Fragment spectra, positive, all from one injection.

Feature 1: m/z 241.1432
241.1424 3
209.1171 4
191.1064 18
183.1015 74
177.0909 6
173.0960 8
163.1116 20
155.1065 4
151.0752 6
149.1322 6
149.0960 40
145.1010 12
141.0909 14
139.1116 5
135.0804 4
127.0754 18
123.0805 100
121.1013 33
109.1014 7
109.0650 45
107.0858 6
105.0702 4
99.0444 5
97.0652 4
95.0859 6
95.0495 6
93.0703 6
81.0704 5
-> Composition C13H21O4+; not identified further. Confidence 1.00. It comes off at 464 s.
Peak formulas, by exact mass: m/z 81.0704 C6H9+; m/z 93.0703 C7H9+; m/z 95.0495 C6H7O+; m/z 95.0859 C7H11+; m/z 97.0652 C6H9O+; m/z 99.0444 C5H7O2+; m/z 107.0858 C8H11+; m/z 109.0650 C7H9O+; m/z 109.1014 C8H13+; m/z 127.0754 C7H11O2+; m/z 135.0804 C9H11O+; m/z 139.1116 C9H15O+; m/z 141.0909 C8H13O2+; m/z 145.1010 C11H13+; m/z 149.0960 C10H13O+; m/z 149.1322 C11H17+; m/z 151.0752 C9H11O2+; m/z 155.1065 C9H15O2+; m/z 163.1116 C11H15O+; m/z 173.0960 C12H13O+; m/z 177.0909 C11H13O2+; m/z 183.1015 C10H15O3+; m/z 191.1064 C12H15O2+; m/z 209.1171 C12H17O3+; m/z 241.1424 precursor

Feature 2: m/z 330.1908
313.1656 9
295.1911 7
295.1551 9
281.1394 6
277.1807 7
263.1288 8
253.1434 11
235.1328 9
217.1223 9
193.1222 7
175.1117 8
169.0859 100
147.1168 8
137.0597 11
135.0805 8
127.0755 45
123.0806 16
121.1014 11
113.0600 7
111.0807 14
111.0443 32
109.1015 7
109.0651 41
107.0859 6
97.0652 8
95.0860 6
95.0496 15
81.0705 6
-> Likely formula C16H24O6 ([M+NH4]+, ion C16H28NO6+). Confidence 0.99. It comes off at 464 s.
Peak formulas, by exact mass: m/z 81.0705 C6H9+; m/z 95.0496 C6H7O+; m/z 95.0860 C7H11+; m/z 97.0652 C6H9O+; m/z 107.0859 C8H11+; m/z 109.0651 C7H9O+; m/z 109.1015 C8H13+; m/z 111.0443 C6H7O2+; m/z 111.0807 C7H11O+; m/z 113.0600 C6H9O2+; m/z 127.0755 C7H11O2+; m/z 135.0805 C9H11O+; m/z 137.0597 C8H9O2+; m/z 147.1168 C11H15+; m/z 169.0859 C9H13O3+; m/z 175.1117 C12H15O+; m/z 193.1222 C12H17O2+; m/z 217.1223 C14H17O2+; m/z 235.1328 C14H19O3+; m/z 253.1434 C14H21O4+; m/z 263.1288 C15H19O4+; m/z 281.1394 C15H21O5+; m/z 295.1551 C16H23O5+; m/z 313.1656 C16H25O6+

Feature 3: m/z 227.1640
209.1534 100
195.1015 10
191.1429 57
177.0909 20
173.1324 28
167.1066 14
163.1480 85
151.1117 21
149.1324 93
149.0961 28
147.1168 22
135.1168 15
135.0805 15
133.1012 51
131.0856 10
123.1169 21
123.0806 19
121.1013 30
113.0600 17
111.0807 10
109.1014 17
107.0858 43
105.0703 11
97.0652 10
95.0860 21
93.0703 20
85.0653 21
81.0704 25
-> Composition C13H23O3+; not identified further. Confidence 1.00. It comes off at 464 s.
Peak formulas, by exact mass: m/z 81.0704 C6H9+; m/z 85.0653 C5H9O+; m/z 93.0703 C7H9+; m/z 95.0860 C7H11+; m/z 97.0652 C6H9O+; m/z 105.0703 C8H9+; m/z 107.0858 C8H11+; m/z 109.1014 C8H13+; m/z 111.0807 C7H11O+; m/z 113.0600 C6H9O2+; m/z 123.1169 C9H15+; m/z 131.0856 C10H11+; m/z 135.1168 C10H15+; m/z 147.1168 C11H15+; m/z 149.0961 C10H13O+; m/z 149.1324 C11H17+; m/z 151.1117 C10H15O+; m/z 163.1480 C12H19+; m/z 167.1066 C10H15O2+; m/z 173.1324 C13H17+; m/z 191.1429 C13H19O+; m/z 209.1534 C13H21O2+

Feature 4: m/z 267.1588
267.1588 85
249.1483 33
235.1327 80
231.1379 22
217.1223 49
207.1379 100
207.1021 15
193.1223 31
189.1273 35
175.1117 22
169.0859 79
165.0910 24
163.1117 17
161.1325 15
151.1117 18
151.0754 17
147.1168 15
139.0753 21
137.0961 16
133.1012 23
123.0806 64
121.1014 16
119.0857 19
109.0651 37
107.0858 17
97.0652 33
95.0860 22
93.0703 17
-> Composition C15H23O4+; not identified further. Confidence 1.00. It comes off at 464 s.
Peak formulas, by exact mass: m/z 93.0703 C7H9+; m/z 95.0860 C7H11+; m/z 97.0652 C6H9O+; m/z 107.0858 C8H11+; m/z 109.0651 C7H9O+; m/z 119.0857 C9H11+; m/z 139.0753 C8H11O2+; m/z 147.1168 C11H15+; m/z 151.0754 C9H11O2+; m/z 151.1117 C10H15O+; m/z 161.1325 C12H17+; m/z 163.1117 C11H15O+; m/z 165.0910 C10H13O2+; m/z 169.0859 C9H13O3+; m/z 175.1117 C12H15O+; m/z 189.1273 C13H17O+; m/z 193.1223 C12H17O2+; m/z 207.1021 C12H15O3+; m/z 207.1379 C13H19O2+; m/z 217.1223 C14H17O2+; m/z 231.1379 C15H19O2+; m/z 235.1327 C14H19O3+; m/z 249.1483 C15H21O3+; m/z 267.1588 precursor

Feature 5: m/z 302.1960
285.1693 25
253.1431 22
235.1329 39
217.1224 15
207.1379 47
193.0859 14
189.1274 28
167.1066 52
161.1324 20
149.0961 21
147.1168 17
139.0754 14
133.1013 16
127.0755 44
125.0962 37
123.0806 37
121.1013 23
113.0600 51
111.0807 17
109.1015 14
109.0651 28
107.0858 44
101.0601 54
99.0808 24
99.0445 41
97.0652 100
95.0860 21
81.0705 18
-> Composition C15H28NO5+; not identified further. Confidence 1.00. It comes off at 465 s.
Peak formulas, by exact mass: m/z 81.0705 C6H9+; m/z 95.0860 C7H11+; m/z 97.0652 C6H9O+; m/z 99.0445 C5H7O2+; m/z 99.0808 C6H11O+; m/z 101.0601 C5H9O2+; m/z 107.0858 C8H11+; m/z 109.0651 C7H9O+; m/z 109.1015 C8H13+; m/z 111.0807 C7H11O+; m/z 113.0600 C6H9O2+; m/z 125.0962 C8H13O+; m/z 127.0755 C7H11O2+; m/z 139.0754 C8H11O2+; m/z 147.1168 C11H15+; m/z 149.0961 C10H13O+; m/z 161.1324 C12H17+; m/z 167.1066 C10H15O2+; m/z 189.1274 C13H17O+; m/z 207.1379 C13H19O2+; m/z 217.1224 C14H17O2+; m/z 235.1329 C14H19O3+; m/z 253.1431 C14H21O4+; m/z 285.1693 C15H25O5+

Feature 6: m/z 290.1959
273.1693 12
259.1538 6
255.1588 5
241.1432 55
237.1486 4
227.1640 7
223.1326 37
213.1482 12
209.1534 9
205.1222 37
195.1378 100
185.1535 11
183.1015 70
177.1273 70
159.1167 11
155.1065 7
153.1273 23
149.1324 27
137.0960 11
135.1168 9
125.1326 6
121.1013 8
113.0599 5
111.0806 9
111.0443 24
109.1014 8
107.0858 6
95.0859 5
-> Composition C14H28NO5+; not identified further. Confidence 1.00. It comes off at 465 s.
Peak formulas, by exact mass: m/z 95.0859 C7H11+; m/z 107.0858 C8H11+; m/z 109.1014 C8H13+; m/z 111.0443 C6H7O2+; m/z 111.0806 C7H11O+; m/z 113.0599 C6H9O2+; m/z 125.1326 C9H17+; m/z 135.1168 C10H15+; m/z 149.1324 C11H17+; m/z 153.1273 C10H17O+; m/z 155.1065 C9H15O2+; m/z 159.1167 C12H15+; m/z 177.1273 C12H17O+; m/z 185.1535 C11H21O2+; m/z 195.1378 C12H19O2+; m/z 205.1222 C13H17O2+; m/z 209.1534 C13H21O2+; m/z 213.1482 C12H21O3+; m/z 223.1326 C13H19O3+; m/z 227.1640 C13H23O3+; m/z 237.1486 C14H21O3+; m/z 241.1432 C13H21O4+; m/z 255.1588 C14H23O4+; m/z 259.1538 C13H23O5+; m/z 273.1693 C14H25O5+

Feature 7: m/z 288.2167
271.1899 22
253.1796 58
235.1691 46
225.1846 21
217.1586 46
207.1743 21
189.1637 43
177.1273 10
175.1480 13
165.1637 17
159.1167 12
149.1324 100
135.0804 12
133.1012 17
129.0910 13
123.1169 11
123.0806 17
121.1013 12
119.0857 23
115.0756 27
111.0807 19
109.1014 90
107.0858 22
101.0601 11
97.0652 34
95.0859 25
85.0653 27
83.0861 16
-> Composition C15H30NO4+; not identified further. Confidence 1.00. It comes off at 465 s.
Peak formulas, by exact mass: m/z 83.0861 C6H11+; m/z 85.0653 C5H9O+; m/z 95.0859 C7H11+; m/z 97.0652 C6H9O+; m/z 101.0601 C5H9O2+; m/z 107.0858 C8H11+; m/z 109.1014 C8H13+; m/z 111.0807 C7H11O+; m/z 115.0756 C6H11O2+; m/z 119.0857 C9H11+; m/z 123.1169 C9H15+; m/z 129.0910 C7H13O2+; m/z 135.0804 C9H11O+; m/z 149.1324 C11H17+; m/z 159.1167 C12H15+; m/z 165.1637 C12H21+; m/z 175.1480 C13H19+; m/z 177.1273 C12H17O+; m/z 189.1637 C14H21+; m/z 207.1743 C14H23O+; m/z 217.1586 C15H21O+; m/z 225.1846 C14H25O2+; m/z 235.1691 C15H23O2+; m/z 253.1796 C15H25O3+; m/z 271.1899 C15H27O4+

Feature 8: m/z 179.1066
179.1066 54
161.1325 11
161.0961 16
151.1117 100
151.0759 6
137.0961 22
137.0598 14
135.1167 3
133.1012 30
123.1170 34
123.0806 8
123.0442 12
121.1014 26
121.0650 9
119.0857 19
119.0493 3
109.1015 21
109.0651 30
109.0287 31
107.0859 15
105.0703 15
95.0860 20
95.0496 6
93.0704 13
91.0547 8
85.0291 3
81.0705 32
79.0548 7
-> Composition C11H15O2+; not identified further. Confidence 1.00. It comes off at 465 s.
Peak formulas, by exact mass: m/z 79.0548 C6H7+; m/z 81.0705 C6H9+; m/z 91.0547 C7H7+; m/z 93.0704 C7H9+; m/z 95.0496 C6H7O+; m/z 95.0860 C7H11+; m/z 105.0703 C8H9+; m/z 107.0859 C8H11+; m/z 109.0287 C6H5O2+; m/z 109.0651 C7H9O+; m/z 109.1015 C8H13+; m/z 119.0857 C9H11+; m/z 121.0650 C8H9O+; m/z 123.0442 C7H7O2+; m/z 123.1170 C9H15+; m/z 137.0598 C8H9O2+; m/z 151.0759 C9H11O2+; m/z 151.1117 C10H15O+; m/z 161.0961 C11H13O+; m/z 179.1066 precursor

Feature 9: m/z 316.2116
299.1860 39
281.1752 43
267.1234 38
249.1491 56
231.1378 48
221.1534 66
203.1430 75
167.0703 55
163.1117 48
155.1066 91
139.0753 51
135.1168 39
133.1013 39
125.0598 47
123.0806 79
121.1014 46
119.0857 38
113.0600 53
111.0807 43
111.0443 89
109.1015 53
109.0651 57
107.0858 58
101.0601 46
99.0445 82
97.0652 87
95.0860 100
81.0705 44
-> Composition C16H30NO5+; not identified further. Confidence 1.00. It comes off at 467 s.
Peak formulas, by exact mass: m/z 81.0705 C6H9+; m/z 95.0860 C7H11+; m/z 97.0652 C6H9O+; m/z 99.0445 C5H7O2+; m/z 101.0601 C5H9O2+; m/z 107.0858 C8H11+; m/z 109.0651 C7H9O+; m/z 109.1015 C8H13+; m/z 111.0443 C6H7O2+; m/z 111.0807 C7H11O+; m/z 113.0600 C6H9O2+; m/z 119.0857 C9H11+; m/z 125.0598 C7H9O2+; m/z 135.1168 C10H15+; m/z 139.0753 C8H11O2+; m/z 155.1066 C9H15O2+; m/z 163.1117 C11H15O+; m/z 167.0703 C9H11O3+; m/z 203.1430 C14H19O+; m/z 221.1534 C14H21O2+; m/z 231.1378 C15H19O2+; m/z 249.1491 C15H21O3+; m/z 281.1752 C16H25O4+; m/z 299.1860 C16H27O5+

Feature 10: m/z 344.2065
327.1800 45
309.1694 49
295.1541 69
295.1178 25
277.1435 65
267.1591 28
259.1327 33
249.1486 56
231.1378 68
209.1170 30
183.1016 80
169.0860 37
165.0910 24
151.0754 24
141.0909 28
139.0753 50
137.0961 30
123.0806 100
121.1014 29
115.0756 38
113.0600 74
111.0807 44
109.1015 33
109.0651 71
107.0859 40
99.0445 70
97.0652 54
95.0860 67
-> Likely formula C17H26O6 ([M+NH4]+, ion C17H30NO6+). Confidence 0.94. It comes off at 467 s.
Peak formulas, by exact mass: m/z 95.0860 C7H11+; m/z 97.0652 C6H9O+; m/z 99.0445 C5H7O2+; m/z 107.0859 C8H11+; m/z 109.0651 C7H9O+; m/z 109.1015 C8H13+; m/z 111.0807 C7H11O+; m/z 113.0600 C6H9O2+; m/z 115.0756 C6H11O2+; m/z 139.0753 C8H11O2+; m/z 141.0909 C8H13O2+; m/z 151.0754 C9H11O2+; m/z 165.0910 C10H13O2+; m/z 169.0860 C9H13O3+; m/z 183.1016 C10H15O3+; m/z 209.1170 C12H17O3+; m/z 231.1378 C15H19O2+; m/z 249.1486 C15H21O3+; m/z 259.1327 C16H19O3+; m/z 267.1591 C15H23O4+; m/z 277.1435 C16H21O4+; m/z 295.1541 C16H23O5+; m/z 309.1694 C17H25O5+; m/z 327.1800 C17H27O6+

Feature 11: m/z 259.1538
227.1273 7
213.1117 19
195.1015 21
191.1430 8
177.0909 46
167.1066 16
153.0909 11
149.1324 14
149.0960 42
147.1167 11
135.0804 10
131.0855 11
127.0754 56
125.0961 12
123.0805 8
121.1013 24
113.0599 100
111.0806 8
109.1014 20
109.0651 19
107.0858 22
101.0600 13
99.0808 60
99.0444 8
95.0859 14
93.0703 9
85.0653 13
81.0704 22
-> Likely formula C13H22O5 ([M+H]+, ion C13H23O5+). Confidence 0.85. It comes off at 468 s.
Peak formulas, by exact mass: m/z 81.0704 C6H9+; m/z 85.0653 C5H9O+; m/z 93.0703 C7H9+; m/z 95.0859 C7H11+; m/z 99.0444 C5H7O2+; m/z 99.0808 C6H11O+; m/z 101.0600 C5H9O2+; m/z 107.0858 C8H11+; m/z 109.0651 C7H9O+; m/z 109.1014 C8H13+; m/z 111.0806 C7H11O+; m/z 113.0599 C6H9O2+; m/z 125.0961 C8H13O+; m/z 127.0754 C7H11O2+; m/z 131.0855 C10H11+; m/z 135.0804 C9H11O+; m/z 147.1167 C11H15+; m/z 149.0960 C10H13O+; m/z 149.1324 C11H17+; m/z 153.0909 C9H13O2+; m/z 167.1066 C10H15O2+; m/z 177.0909 C11H13O2+; m/z 195.1015 C11H15O3+; m/z 213.1117 C11H17O4+; m/z 227.1273 C12H19O4+

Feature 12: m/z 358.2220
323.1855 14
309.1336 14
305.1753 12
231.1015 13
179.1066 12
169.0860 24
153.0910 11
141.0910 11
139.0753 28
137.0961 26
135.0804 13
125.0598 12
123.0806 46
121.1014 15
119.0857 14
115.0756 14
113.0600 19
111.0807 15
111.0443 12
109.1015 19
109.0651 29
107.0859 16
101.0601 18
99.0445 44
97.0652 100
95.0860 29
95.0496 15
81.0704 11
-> Tentative composition C18H32NO6+. Confidence 0.89. It comes off at 468 s.
Peak formulas, by exact mass: m/z 81.0704 C6H9+; m/z 95.0496 C6H7O+; m/z 95.0860 C7H11+; m/z 97.0652 C6H9O+; m/z 99.0445 C5H7O2+; m/z 101.0601 C5H9O2+; m/z 107.0859 C8H11+; m/z 109.0651 C7H9O+; m/z 109.1015 C8H13+; m/z 111.0443 C6H7O2+; m/z 111.0807 C7H11O+; m/z 113.0600 C6H9O2+; m/z 115.0756 C6H11O2+; m/z 119.0857 C9H11+; m/z 125.0598 C7H9O2+; m/z 135.0804 C9H11O+; m/z 139.0753 C8H11O2+; m/z 141.0910 C8H13O2+; m/z 153.0910 C9H13O2+; m/z 169.0860 C9H13O3+; m/z 179.1066 C11H15O2+; m/z 305.1753 C18H25O4+; m/z 323.1855 C18H27O5+

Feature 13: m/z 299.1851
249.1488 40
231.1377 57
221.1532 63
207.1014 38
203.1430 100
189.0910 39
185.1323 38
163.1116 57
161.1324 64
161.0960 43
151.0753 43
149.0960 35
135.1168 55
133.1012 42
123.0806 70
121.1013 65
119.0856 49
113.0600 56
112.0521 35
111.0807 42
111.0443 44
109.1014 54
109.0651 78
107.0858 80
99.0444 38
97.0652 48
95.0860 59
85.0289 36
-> Composition C16H27O5+; not identified further. Confidence 1.00. Co-elutes with scan 9, which gives this ion as a fragment: possibly formed in the source. It comes off at 469 s.
Peak formulas, by exact mass: m/z 85.0289 C4H5O2+; m/z 95.0860 C7H11+; m/z 97.0652 C6H9O+; m/z 99.0444 C5H7O2+; m/z 107.0858 C8H11+; m/z 109.0651 C7H9O+; m/z 109.1014 C8H13+; m/z 111.0443 C6H7O2+; m/z 111.0807 C7H11O+; m/z 113.0600 C6H9O2+; m/z 119.0856 C9H11+; m/z 135.1168 C10H15+; m/z 149.0960 C10H13O+; m/z 151.0753 C9H11O2+; m/z 161.0960 C11H13O+; m/z 161.1324 C12H17+; m/z 163.1116 C11H15O+; m/z 185.1323 C14H17+; m/z 203.1430 C14H19O+; m/z 221.1532 C14H21O2+; m/z 231.1377 C15H19O2+; m/z 249.1488 C15H21O3+

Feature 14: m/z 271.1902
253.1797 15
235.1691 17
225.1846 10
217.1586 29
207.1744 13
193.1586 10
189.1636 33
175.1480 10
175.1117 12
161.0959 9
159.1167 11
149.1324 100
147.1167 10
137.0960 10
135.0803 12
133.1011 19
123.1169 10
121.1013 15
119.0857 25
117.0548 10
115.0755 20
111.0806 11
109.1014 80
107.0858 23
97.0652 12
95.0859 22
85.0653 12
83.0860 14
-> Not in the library, but it fragments like Verrucarol (CC1=CC2OC3CC(O)C(C)(C2(CO)CC1)C31CO1) offset by +4.0313 = +H4. So [M+H]+ of C15H26O4. The scaffold is a hypothesis. It comes off at 470 s.
Peak formulas, by exact mass: m/z 83.0860 C6H11+; m/z 95.0859 C7H11+; m/z 97.0652 C6H9O+; m/z 107.0858 C8H11+; m/z 109.1014 C8H13+; m/z 119.0857 C9H11+; m/z 123.1169 C9H15+; m/z 135.0803 C9H11O+; m/z 147.1167 C11H15+; m/z 149.1324 C11H17+; m/z 159.1167 C12H15+; m/z 175.1117 C12H15O+; m/z 175.1480 C13H19+; m/z 189.1636 C14H21+; m/z 193.1586 C13H21O+; m/z 207.1744 C14H23O+; m/z 217.1586 C15H21O+; m/z 235.1691 C15H23O2+; m/z 253.1797 C15H25O3+

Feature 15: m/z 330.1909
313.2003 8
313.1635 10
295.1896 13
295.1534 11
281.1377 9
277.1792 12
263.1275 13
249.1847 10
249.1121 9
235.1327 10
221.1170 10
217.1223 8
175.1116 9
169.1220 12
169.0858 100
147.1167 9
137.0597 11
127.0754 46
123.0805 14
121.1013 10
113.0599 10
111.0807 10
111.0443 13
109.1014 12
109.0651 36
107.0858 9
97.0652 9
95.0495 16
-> Likely formula C16H24O6 ([M+NH4]+, ion C16H28NO6+). Confidence 0.98. It comes off at 470 s.
Peak formulas, by exact mass: m/z 95.0495 C6H7O+; m/z 97.0652 C6H9O+; m/z 107.0858 C8H11+; m/z 109.0651 C7H9O+; m/z 109.1014 C8H13+; m/z 111.0443 C6H7O2+; m/z 111.0807 C7H11O+; m/z 113.0599 C6H9O2+; m/z 127.0754 C7H11O2+; m/z 137.0597 C8H9O2+; m/z 147.1167 C11H15+; m/z 169.0858 C9H13O3+; m/z 169.1220 C10H17O2+; m/z 175.1116 C12H15O+; m/z 217.1223 C14H17O2+; m/z 221.1170 C13H17O3+; m/z 235.1327 C14H19O3+; m/z 249.1121 C14H17O4+; m/z 263.1275 C15H19O4+; m/z 281.1377 C15H21O5+; m/z 295.1534 C16H23O5+

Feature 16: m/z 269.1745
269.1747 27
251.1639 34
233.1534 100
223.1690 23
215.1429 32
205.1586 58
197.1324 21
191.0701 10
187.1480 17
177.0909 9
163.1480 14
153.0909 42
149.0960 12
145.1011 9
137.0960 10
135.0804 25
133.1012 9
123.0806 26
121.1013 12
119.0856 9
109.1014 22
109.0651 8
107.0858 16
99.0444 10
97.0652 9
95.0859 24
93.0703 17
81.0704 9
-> Composition C15H25O4+; not identified further. Confidence 0.99. It comes off at 470 s.
Peak formulas, by exact mass: m/z 81.0704 C6H9+; m/z 93.0703 C7H9+; m/z 95.0859 C7H11+; m/z 97.0652 C6H9O+; m/z 99.0444 C5H7O2+; m/z 107.0858 C8H11+; m/z 109.0651 C7H9O+; m/z 109.1014 C8H13+; m/z 119.0856 C9H11+; m/z 135.0804 C9H11O+; m/z 145.1011 C11H13+; m/z 149.0960 C10H13O+; m/z 153.0909 C9H13O2+; m/z 163.1480 C12H19+; m/z 187.1480 C14H19+; m/z 197.1324 C15H17+; m/z 205.1586 C14H21O+; m/z 215.1429 C15H19O+; m/z 223.1690 C14H23O2+; m/z 233.1534 C15H21O2+; m/z 251.1639 C15H23O3+; m/z 269.1747 precursor

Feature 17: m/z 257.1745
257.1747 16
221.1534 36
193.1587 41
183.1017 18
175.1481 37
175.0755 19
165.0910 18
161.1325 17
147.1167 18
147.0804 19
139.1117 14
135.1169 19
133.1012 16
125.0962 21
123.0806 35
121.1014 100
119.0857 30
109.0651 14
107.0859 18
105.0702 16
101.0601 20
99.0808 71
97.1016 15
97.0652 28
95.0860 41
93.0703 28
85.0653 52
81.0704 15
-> Likely formula C14H24O4 ([M+H]+, ion C14H25O4+). Confidence 0.90. It comes off at 470 s.
Peak formulas, by exact mass: m/z 81.0704 C6H9+; m/z 85.0653 C5H9O+; m/z 93.0703 C7H9+; m/z 95.0860 C7H11+; m/z 97.0652 C6H9O+; m/z 97.1016 C7H13+; m/z 99.0808 C6H11O+; m/z 101.0601 C5H9O2+; m/z 105.0702 C8H9+; m/z 107.0859 C8H11+; m/z 109.0651 C7H9O+; m/z 119.0857 C9H11+; m/z 125.0962 C8H13O+; m/z 135.1169 C10H15+; m/z 139.1117 C9H15O+; m/z 147.1167 C11H15+; m/z 161.1325 C12H17+; m/z 175.1481 C13H19+; m/z 183.1017 C10H15O3+; m/z 193.1587 C13H21O+; m/z 221.1534 C14H21O2+; m/z 257.1747 precursor

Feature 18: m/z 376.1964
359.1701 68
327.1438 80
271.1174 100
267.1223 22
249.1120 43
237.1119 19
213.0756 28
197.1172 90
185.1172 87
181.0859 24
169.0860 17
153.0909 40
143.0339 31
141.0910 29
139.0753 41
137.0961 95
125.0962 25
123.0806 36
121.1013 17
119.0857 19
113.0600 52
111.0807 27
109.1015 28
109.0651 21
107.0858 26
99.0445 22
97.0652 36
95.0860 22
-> Composition C17H30NO8+; not identified further. Confidence 1.00. It comes off at 471 s.
Peak formulas, by exact mass: m/z 95.0860 C7H11+; m/z 97.0652 C6H9O+; m/z 99.0445 C5H7O2+; m/z 107.0858 C8H11+; m/z 109.0651 C7H9O+; m/z 109.1015 C8H13+; m/z 111.0807 C7H11O+; m/z 113.0600 C6H9O2+; m/z 119.0857 C9H11+; m/z 125.0962 C8H13O+; m/z 139.0753 C8H11O2+; m/z 141.0910 C8H13O2+; m/z 143.0339 C6H7O4+; m/z 153.0909 C9H13O2+; m/z 169.0860 C9H13O3+; m/z 181.0859 C10H13O3+; m/z 185.1172 C10H17O3+; m/z 197.1172 C11H17O3+; m/z 213.0756 C10H13O5+; m/z 249.1120 C14H17O4+; m/z 267.1223 C14H19O5+; m/z 271.1174 C13H19O6+; m/z 327.1438 C16H23O7+; m/z 359.1701 C17H27O8+

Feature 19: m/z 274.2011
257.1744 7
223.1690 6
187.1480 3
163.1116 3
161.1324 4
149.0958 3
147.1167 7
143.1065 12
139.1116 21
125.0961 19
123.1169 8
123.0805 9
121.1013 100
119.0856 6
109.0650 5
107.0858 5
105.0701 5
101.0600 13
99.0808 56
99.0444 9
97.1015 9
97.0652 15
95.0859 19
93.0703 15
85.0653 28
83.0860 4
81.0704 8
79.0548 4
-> Composition C14H28NO4+; not identified further. Confidence 0.98. It comes off at 472 s.
Peak formulas, by exact mass: m/z 81.0704 C6H9+; m/z 85.0653 C5H9O+; m/z 93.0703 C7H9+; m/z 95.0859 C7H11+; m/z 97.0652 C6H9O+; m/z 97.1015 C7H13+; m/z 99.0444 C5H7O2+; m/z 99.0808 C6H11O+; m/z 101.0600 C5H9O2+; m/z 105.0701 C8H9+; m/z 107.0858 C8H11+; m/z 109.0650 C7H9O+; m/z 119.0856 C9H11+; m/z 123.1169 C9H15+; m/z 125.0961 C8H13O+; m/z 139.1116 C9H15O+; m/z 143.1065 C8H15O2+; m/z 147.1167 C11H15+; m/z 161.1324 C12H17+; m/z 257.1744 C14H25O4+

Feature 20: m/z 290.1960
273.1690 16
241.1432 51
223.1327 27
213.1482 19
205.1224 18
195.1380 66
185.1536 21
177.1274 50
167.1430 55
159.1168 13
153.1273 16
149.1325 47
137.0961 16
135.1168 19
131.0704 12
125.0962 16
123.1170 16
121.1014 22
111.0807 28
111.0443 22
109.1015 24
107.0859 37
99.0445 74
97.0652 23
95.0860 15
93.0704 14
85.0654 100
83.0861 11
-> Likely formula C14H24O5 ([M+NH4]+, ion C14H28NO5+). Confidence 0.98. It comes off at 472 s.
Peak formulas, by exact mass: m/z 83.0861 C6H11+; m/z 85.0654 C5H9O+; m/z 93.0704 C7H9+; m/z 95.0860 C7H11+; m/z 97.0652 C6H9O+; m/z 99.0445 C5H7O2+; m/z 107.0859 C8H11+; m/z 109.1015 C8H13+; m/z 111.0443 C6H7O2+; m/z 111.0807 C7H11O+; m/z 123.1170 C9H15+; m/z 125.0962 C8H13O+; m/z 131.0704 C6H11O3+; m/z 135.1168 C10H15+; m/z 149.1325 C11H17+; m/z 153.1273 C10H17O+; m/z 159.1168 C12H15+; m/z 167.1430 C11H19O+; m/z 177.1274 C12H17O+; m/z 185.1536 C11H21O2+; m/z 195.1380 C12H19O2+; m/z 205.1224 C13H17O2+; m/z 213.1482 C12H21O3+; m/z 223.1327 C13H19O3+; m/z 241.1432 C13H21O4+; m/z 273.1690 C14H25O5+

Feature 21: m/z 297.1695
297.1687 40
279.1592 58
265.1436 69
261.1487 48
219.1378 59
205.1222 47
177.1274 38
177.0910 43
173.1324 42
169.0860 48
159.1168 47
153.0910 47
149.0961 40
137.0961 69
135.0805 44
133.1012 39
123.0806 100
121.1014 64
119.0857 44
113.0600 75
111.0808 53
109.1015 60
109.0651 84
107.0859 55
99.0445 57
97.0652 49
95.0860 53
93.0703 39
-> Composition C16H25O5+; not identified further. Confidence 0.97. It comes off at 473 s.
Peak formulas, by exact mass: m/z 93.0703 C7H9+; m/z 95.0860 C7H11+; m/z 97.0652 C6H9O+; m/z 99.0445 C5H7O2+; m/z 107.0859 C8H11+; m/z 109.0651 C7H9O+; m/z 109.1015 C8H13+; m/z 111.0808 C7H11O+; m/z 113.0600 C6H9O2+; m/z 119.0857 C9H11+; m/z 135.0805 C9H11O+; m/z 149.0961 C10H13O+; m/z 153.0910 C9H13O2+; m/z 159.1168 C12H15+; m/z 169.0860 C9H13O3+; m/z 173.1324 C13H17+; m/z 177.0910 C11H13O2+; m/z 177.1274 C12H17O+; m/z 205.1222 C13H17O2+; m/z 219.1378 C14H19O2+; m/z 261.1487 C16H21O3+; m/z 265.1436 C15H21O4+; m/z 279.1592 C16H23O4+; m/z 297.1687 precursor

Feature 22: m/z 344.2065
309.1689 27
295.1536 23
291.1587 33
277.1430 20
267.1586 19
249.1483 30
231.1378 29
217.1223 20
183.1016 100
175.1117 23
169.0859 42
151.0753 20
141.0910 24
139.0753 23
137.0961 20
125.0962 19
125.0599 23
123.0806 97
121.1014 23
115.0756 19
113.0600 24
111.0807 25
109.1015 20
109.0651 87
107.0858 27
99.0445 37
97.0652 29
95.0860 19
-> Likely formula C17H26O6 ([M+NH4]+, ion C17H30NO6+). Confidence 0.83. It comes off at 473 s.
Peak formulas, by exact mass: m/z 95.0860 C7H11+; m/z 97.0652 C6H9O+; m/z 99.0445 C5H7O2+; m/z 107.0858 C8H11+; m/z 109.0651 C7H9O+; m/z 109.1015 C8H13+; m/z 111.0807 C7H11O+; m/z 113.0600 C6H9O2+; m/z 115.0756 C6H11O2+; m/z 125.0599 C7H9O2+; m/z 125.0962 C8H13O+; m/z 139.0753 C8H11O2+; m/z 141.0910 C8H13O2+; m/z 151.0753 C9H11O2+; m/z 169.0859 C9H13O3+; m/z 175.1117 C12H15O+; m/z 183.1016 C10H15O3+; m/z 217.1223 C14H17O2+; m/z 231.1378 C15H19O2+; m/z 249.1483 C15H21O3+; m/z 267.1586 C15H23O4+; m/z 277.1430 C16H21O4+; m/z 291.1587 C17H23O4+; m/z 295.1536 C16H23O5+

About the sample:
Source given for the study: environmental samples
Acquired on: Q Exactive
Material: seawater dissolved organic matter
Setting: California Current Ecosystem, open ocean
Extract: solid-phase extraction, PPL cartridge
Study: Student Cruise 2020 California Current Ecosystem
